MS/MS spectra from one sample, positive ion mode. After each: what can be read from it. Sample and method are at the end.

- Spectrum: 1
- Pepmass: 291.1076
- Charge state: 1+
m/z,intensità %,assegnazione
127.0385,100,C6H7O3+ loss of C6H12O5
231.0490,39,C9H11O7+ loss of C3H8O
109.0279,19,C6H5O2+ loss of C6H14O6
85.0282,17,C4H5O2+
81.0336,12,C5H5O+
99.0440,9,C5H7O2+ loss of C7H12O6
128.0407,7,
Assignment: Ion formula C12H19O8+; adduct and structure open. Class: Organooxygen compounds. It comes off at 1.6 min.
Candidates for C12H20O9 [M+H-H2O]+, with the chance of each: CC(C)OC1OC(COC(=O)CC(=O)O)C(O)C(O)C1O (in silico), p=0.18; other, p=0.82

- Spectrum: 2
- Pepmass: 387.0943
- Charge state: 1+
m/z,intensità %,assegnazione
177.0549,100,C10H9O3+
145.0284,19,C9H5O2+
385.1127,17,
107.0493,13,C7H7O+
178.0575,7,
105.0331,6,C7H5O+
117.0307,5,
209.0779,5,
149.0600,4,C9H9O2+
Assignment: C16H19O11+; most likely C16H18O11 as [M+H]+. No structure assigned. It comes off at 1.7 min.
Candidates for C16H18O11 [M+H]+, with the chance of each: O-Feruloylgalactaric acid, COc1cc(C=CC(=O)OC(C(=O)O)C(O)C(O)C(O)C(=O)O)ccc1O, p=0.30; other, p=0.70

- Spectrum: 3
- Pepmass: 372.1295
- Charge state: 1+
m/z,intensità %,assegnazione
268.0831,100,C12H14NO6+ loss of C4H8O3
372.1279,78,precursor
250.0725,60,C12H12NO5+ loss of C4H10O4
124.0398,51,C6H6NO2+
106.0283,35,C6H4NO+
269.0866,11,
232.0576,10,
105.0197,9,
127.0414,8,
251.0735,8,
Assignment: C16H22NO9+; most likely C16H21NO9 as [M+H]+. No structure assigned. It comes off at 1.9 min.
Candidates for C16H21NO9 [M+H]+, with the chance of each: CC(C)(OC1OC(COC(=O)c2cccnc2)C(O)C(O)C1O)C(=O)O (in silico), p=0.13; other, p=0.87

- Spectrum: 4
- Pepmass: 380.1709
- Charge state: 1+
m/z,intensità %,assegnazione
380.1701,100,precursor
218.1180,38,C13H16NO2+ loss of C6H10O5
174.0909,11,C11H12NO+
200.1071,5,C13H14NO+ loss of C6H12O6
336.1465,5,C17H22NO6+ loss of C2H4O
219.1225,4,
105.0353,3,
202.0859,2,C12H12NO2+ loss of C7H14O5
260.1257,2,
228.1001,2,C14H14NO2+ loss of C5H12O5
Assignment: C19H26NO7+; most likely C19H25NO7 as [M+H]+. No structure assigned. It comes off at 1.8 min.

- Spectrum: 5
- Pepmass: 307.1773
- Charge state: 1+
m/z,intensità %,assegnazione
307.1773,100,precursor
177.0552,60,C10H9O3+ feruloyl acylium
145.0285,17,C9H5O2+ loss of C6H18N4O
178.0590,6,
290.1503,4,C15H20N3O3+ loss of NH3
114.1027,4,C5H12N3+ loss of C10H11NO3
149.0596,3,C9H9O2+ loss of C6H14N4O
248.1278,2,C14H18NO3+ loss of CH5N3
Assignment: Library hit: Feruloyl agmatine; C15H22N4O3; [M+H]+; COc1cc(C=CC(=O)NCCCCN=C(N)N)ccc1O. It comes off at 2.0 min.

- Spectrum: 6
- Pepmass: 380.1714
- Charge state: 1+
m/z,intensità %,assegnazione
380.1711,100,precursor
218.1173,20,C13H16NO2+ loss of C6H10O5
200.1093,7,
174.0931,6,
336.1451,5,C17H22NO6+ loss of C2H4O
219.1248,3,
145.0511,2,
228.1085,1,C7H18NO7+ loss of C12H8
127.0414,1,
129.0573,1,
Assignment: C19H26NO7+; most likely C19H25NO7 as [M+H]+. No structure assigned. It comes off at 1.8 min.

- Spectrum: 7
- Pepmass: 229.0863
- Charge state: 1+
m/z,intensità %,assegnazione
229.0857,100,precursor
175.0400,11,C10H7O3+ loss of C4H6
159.0426,3,C10H7O2+ loss of C4H6O
187.0385,3,C11H7O3+ loss of C3H6
176.0409,3,
213.0521,2,
214.0653,2,
201.0946,2,
130.0766,2,
218.0075,2,
Assignment: Ion formula C14H13O3+; adduct and structure open. It comes off at 1.7 min.
Candidates for C14H12O3 [M+H]+, with the chance of each: Seselin, CC1(C)C=Cc2c(ccc3ccc(=O)oc23)O1, p=0.22; 2,2-dimethylpyrano[2,3-b]chromen-5-one, CC1(C)C=Cc2c(oc3ccccc3c2=O)O1, p=0.06; 2,3-dimethyl-2H-pyrano[3,2-c]chromen-5-one, CC1=Cc2c(c3ccccc3oc2=O)OC1C, p=0.05; other, p=0.67

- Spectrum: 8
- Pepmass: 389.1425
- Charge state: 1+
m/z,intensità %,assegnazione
389.1429,100,precursor
303.1048,46,
177.0562,17,
304.1090,8,
145.0287,4,C9H5O2+
243.0791,3,
178.0581,2,
189.1295,2,
201.0047,2,C7H5O7+ loss of C8H21NaO3
207.0621,2,C9H12NaO4+ loss of C6H14O6
Assignment: C15H26NaO10+; most likely C15H26O10 as [M+Na]+. No structure assigned. Class: Saccharolipids. Another ion of the same compound would help confirm this. It comes off at 1.9 min.

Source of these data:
Source: Citrus sinensis
MS platform: maXis 4G
Study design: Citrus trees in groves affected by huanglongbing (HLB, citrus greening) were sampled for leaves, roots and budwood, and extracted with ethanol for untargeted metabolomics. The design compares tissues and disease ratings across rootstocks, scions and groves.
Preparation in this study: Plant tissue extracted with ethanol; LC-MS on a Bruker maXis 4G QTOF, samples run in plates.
Genotype: rootstock: Swingle
Material: Budwood
Hlb disease rating: 3.5
Strain: Hamlin
Health: Sick
Dataset: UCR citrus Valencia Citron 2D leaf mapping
